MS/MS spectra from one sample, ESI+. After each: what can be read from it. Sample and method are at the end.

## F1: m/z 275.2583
57.0703	35 = C4H9+
59.0496	100 = C3H7O+
69.0702	4 = C5H9+
71.0860	61 = C5H11+
83.0860	2
85.1017	53 = C6H13+
97.1016	1
99.1173	2
100.8583	1
101.9988	1
117.0916	7 = C6H13O2+
125.8981	1
135.1017	1
176.8759	2
181.7879	1
-> Likely formula C16H34O3 ([M+H]+, ion C16H35O3+). Confidence 0.99. It comes off at 8.4 min. Energy setting: 35.
Candidates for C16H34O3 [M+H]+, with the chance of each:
  1-(1-decoxypropan-2-yloxy)propan-2-ol, CCCCCCCCCCOCC(C)OCC(C)O, p=11%
  CC(C)CCCC(C)CCOCC(C)OCC(C)O (in silico), p=8%
  something else, p=81%

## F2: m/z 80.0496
52.9896	2
53.0388	7 = C4H5+ (loss of HCN)
55.9334	2
76.9132	2
80.0500	100 = C5H6N+ precursor
-> Composition C5H6N+; not identified further. Possibly formed in the source. Confidence 1.00. It comes off at 8.4 min. Energy setting: 35.

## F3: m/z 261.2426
55.9206	4
57.0702	27 = C4H9+
59.0496	100 = C3H7O+
71.0860	36 = C5H11+
85.1017	25 = C6H13+
103.0759	55 = C5H11O2+
136.0480	3
143.1696	4
160.9023	6
172.8225	4
-> Likely formula C15H32O3 ([M+H]+, ion C15H33O3+). Confidence 0.96. It comes off at 8.4 min. Energy setting: 35.
Candidates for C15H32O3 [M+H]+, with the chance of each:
  1-[2-(2-methoxyethoxy)ethoxy]decane, CCCCCCCCCCOCCOCCOC, p=45%
  something else, p=55%

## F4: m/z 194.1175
58.0655	37 = C3H8N+
59.0495	63 = C3H7O+
107.0495	48 = C7H7O+ (loss of C4H9NO)
135.0448	100 = C8H7O2+ (loss of C3H9N)
142.9789	14
149.0601	16 = C9H9O2+ (loss of C2H7N)
157.8035	12
194.1181	78 = C11H16NO2+ precursor
-> Composition C11H16NO2+; not identified further. Confidence 1.00. It comes off at 8.4 min. Energy setting: 35.
Candidates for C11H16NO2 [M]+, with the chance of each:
  (4-carboxyphenyl)methyl-trimethylazanium, C[N+](C)(C)Cc1ccc(C(=O)O)cc1, p=33%
  something else, p=67%

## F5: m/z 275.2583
57.0338	1
57.0703	31 = C4H9+
59.0495	100 = C3H7O+
68.0779	1
69.0702	4 = C5H9+
70.9028	1
71.0860	63 = C5H11+
83.0861	3
85.1017	50 = C6H13+
99.1172	1
117.0917	7 = C6H13O2+
126.8355	1
135.1020	3
213.0494	1
-> Likely formula C16H34O3 ([M+H]+, ion C16H35O3+). Confidence 0.99. It comes off at 8.5 min. Energy setting: 35.
Candidates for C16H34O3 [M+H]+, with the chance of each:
  1-(1-decoxypropan-2-yloxy)propan-2-ol, CCCCCCCCCCOCC(C)OCC(C)O, p=11%
  CC(C)CCCC(C)CCOCC(C)OCC(C)O (in silico), p=8%
  something else, p=81%

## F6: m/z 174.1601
70.0655	13 = C4H8N+
74.8900	8
100.0762	100 = C5H10NO+ (loss of C3H10N2)
108.8997	8
157.1344	9 = C8H17N2O+ (loss of NH3)
174.1613	16 = C8H20N3O+ precursor
-> Likely formula C8H19N3O ([M+H]+, ion C8H20N3O+). Likely class: Carboxylic acids and derivatives. Confidence 0.97. It comes off at 8.5 min. Energy setting: 35.
Candidates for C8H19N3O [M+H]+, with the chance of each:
  N-[3-(3-aminopropylamino)propyl]acetamide, CC(=O)NCCCNCCCN, p=21%
  N,N-bis(3-aminopropyl)acetamide, CC(=O)N(CCCN)CCCN, p=8%
  something else, p=71%

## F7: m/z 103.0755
57.0703	33 = C4H9+ (loss of CH2O2)
67.0546	55 = C5H7+ (loss of 2 H2O)
85.0651	100 = C5H9O+ (loss of H2O)
86.0686	30
-> Likely formula C5H10O2 ([M+H]+, ion C5H11O2+). Confidence 0.99. It comes off at 8.5 min. Energy setting: 35.
Candidates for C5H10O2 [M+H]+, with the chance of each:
  Tetrahydrofurfuryl alcohol, OCC1CCCO1, p=10%
  5-hydroxypentan-2-one, CC(=O)CCCO, p=3%
  something else, p=87%

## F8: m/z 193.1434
57.0338	6 = C3H5O+
59.0496	100 = C3H7O+
88.9376	3
96.8658	4
143.0655	4
-> Composition C9H21O4+; not identified further. Confidence 0.98. It comes off at 8.5 min. Energy setting: 35.
Candidates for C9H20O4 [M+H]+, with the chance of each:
  2-[2-(2-hydroxypropoxy)propoxy]propan-1-ol, CC(O)COC(C)COC(C)CO, p=30%
  CC(CO)OCCCOCCCO (in silico), p=3%
  something else, p=67%

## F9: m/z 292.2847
57.0338	4
57.0703	46 = C4H9+
59.0496	100 = C3H7O+
69.0702	4
71.0860	49 = C5H11+
85.1017	44 = C6H13+
99.1172	3
111.1171	1
112.8962	2
117.0916	15 = C6H13O2+
135.1023	8 = C6H15O3+
141.1641	2
149.0240	1
160.9022	2
176.8757	2
256.8762	1
272.0549	1
275.2592	1
-> Likely formula C16H34O3 ([M+NH4]+, ion C16H38NO3+). Confidence 0.95. It comes off at 8.5 min. Energy setting: 35.

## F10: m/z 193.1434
56.9843	4
57.0338	5 = C3H5O+
59.0496	100 = C3H7O+
64.9686	3
73.0643	3
165.9318	4
-> Likely formula C9H20O4 ([M+H]+, ion C9H21O4+). Likely class: Organooxygen compounds. Confidence 0.97. It comes off at 8.4 min. Energy setting: 35.
Candidates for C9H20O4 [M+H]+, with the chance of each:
  2-[2-(2-hydroxypropoxy)propoxy]propan-1-ol, CC(O)COC(C)COC(C)CO, p=19%
  1-[2-(2-hydroxypropoxy)propoxy]propan-2-ol, CC(O)COCC(C)OCC(C)O, p=10%
  3-[3-(3-hydroxypropoxy)propoxy]propan-1-ol, OCCCOCCCOCCCO, p=7%
  something else, p=64%

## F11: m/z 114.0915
55.0181	3 = C3H3O+ (loss of C3H9N)
55.0547	7 = C4H7+ (loss of C2H5NO)
69.0703	14 = C5H9+ (loss of CH3NO)
71.0495	1 = C4H7O+ (loss of C2H5N)
72.0811	2 = C4H10N+ (loss of C2H2O)
77.0388	1
79.0547	15 = C6H7+ (loss of H2O + NH3)
96.0814	7 = C6H10N+ (loss of H2O)
97.0652	3 = C6H9O+ (loss of NH3)
114.0920	100 = C6H12NO+ precursor
-> Composition C6H12NO+; not identified further. Confidence 1.00. It comes off at 8.5 min. Energy setting: 35.

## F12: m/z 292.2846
55.0546	1
57.0338	3
57.0703	43 = C4H9+
59.0496	100 = C3H7O+
69.0703	3
71.0860	46 = C5H11+
83.0858	1
85.1017	46 = C6H13+
97.1016	3
99.1172	3
99.8887	1
99.9852	1
117.0916	11 = C6H13O2+
135.1024	8 = C6H15O3+
141.1640	2
160.9019	4
176.8762	3
219.8674	2
-> Likely formula C16H34O3 ([M+NH4]+, ion C16H38NO3+). Confidence 0.95. It comes off at 8.4 min. Energy setting: 35.

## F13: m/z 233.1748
57.0339	100 = C3H5O+
59.0494	25 = C3H7O+
81.0701	6 = C6H9+
163.0952	6
-> Composition C12H25O4+; not identified further. Confidence 0.98. It comes off at 8.4 min. Energy setting: 35.
Candidates, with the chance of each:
  C=CCOCC(C)OCC(C)OCC(C)O as [M+H]+, p=5%
  Tetrapropylene glycol, CC(O)COC(C)COC(C)COC(C)CO as [M+H-H2O]+, p=5%
  something else, p=90%

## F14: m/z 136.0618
59.0495	8
88.0852	8
94.0403	7 = C4H4N3+ (loss of CH2N2)
119.0356	18 = C5H3N4+ (loss of NH3)
136.0625	100 = C5H6N5+ precursor
-> Composition C5H6N5+; not identified further. Likely class: Imidazopyrimidines. Confidence 1.00. It comes off at 8.5 min. Energy setting: 35.

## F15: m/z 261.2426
56.9161	3
57.0703	31 = C4H9+
59.0495	100 = C3H7O+
71.0860	45 = C5H11+
85.1017	34 = C6H13+
98.0810	3
101.0782	4
103.0759	52 = C5H11O2+
109.0140	3
121.0865	6 = C5H13O3+
154.8139	4
160.9022	7
172.8888	5
208.9129	3
-> Likely formula C15H32O3 ([M+H]+, ion C15H33O3+). Likely class: Organooxygen compounds. Confidence 0.96. It comes off at 8.5 min. Energy setting: 35.
Candidates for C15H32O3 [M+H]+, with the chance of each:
  1-[2-(2-methoxyethoxy)ethoxy]decane, CCCCCCCCCCOCCOCCOC, p=45%
  something else, p=55%

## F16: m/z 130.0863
56.0497	7 = C3H6N+ (loss of C3H6O2)
70.0656	28 = C4H8N+ (loss of C2H4O2)
83.0695	4
84.0813	100 = C5H10N+ (loss of CH2O2)
99.9696	4
102.9066	4
126.0466	4
130.0867	19 = C6H12NO2+ precursor
-> Composition C6H12NO2+; not identified further. Confidence 1.00. It comes off at 8.5 min. Energy setting: 35.

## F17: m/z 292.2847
57.0338	2
57.0703	44 = C4H9+
59.0496	100 = C3H7O+
69.0701	4
71.0860	47 = C5H11+
83.0859	3
85.1017	43 = C6H13+
99.1172	3
111.1171	1
112.8961	2
117.0916	14 = C6H13O2+
135.1022	8 = C6H15O3+
141.1647	2
160.9019	3
176.8760	3
226.2442	1
-> Likely formula C16H34O3 ([M+NH4]+, ion C16H38NO3+). Confidence 0.95. It comes off at 8.3 min. Energy setting: 35.

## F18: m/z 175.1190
60.0561	27
70.0656	100 = C4H8N+
71.0495	2 = C4H7O+
72.0810	3 = C4H10N+
100.0761	2
112.0874	1 = C5H10N3+ (loss of CH5NO2)
116.0712	17 = C5H10NO2+ (loss of CH5N3)
130.0980	6 = C5H12N3O+ (loss of CH3NO)
157.1090	1
158.0931	5 = C6H12N3O2+ (loss of NH3)
175.1197	21 = C6H15N4O2+ precursor
-> C6H14N4O2, seen as [M+H]+. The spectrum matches Arginine, N=C(N)NCCCC(N)C(=O)O (MSI level 2). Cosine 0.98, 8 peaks. It comes off at 8.5 min. Energy setting: 35.

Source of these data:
Species: Vibrio cholerae
Mass spectrometer: Thermo Fusion Orbitrap
Sample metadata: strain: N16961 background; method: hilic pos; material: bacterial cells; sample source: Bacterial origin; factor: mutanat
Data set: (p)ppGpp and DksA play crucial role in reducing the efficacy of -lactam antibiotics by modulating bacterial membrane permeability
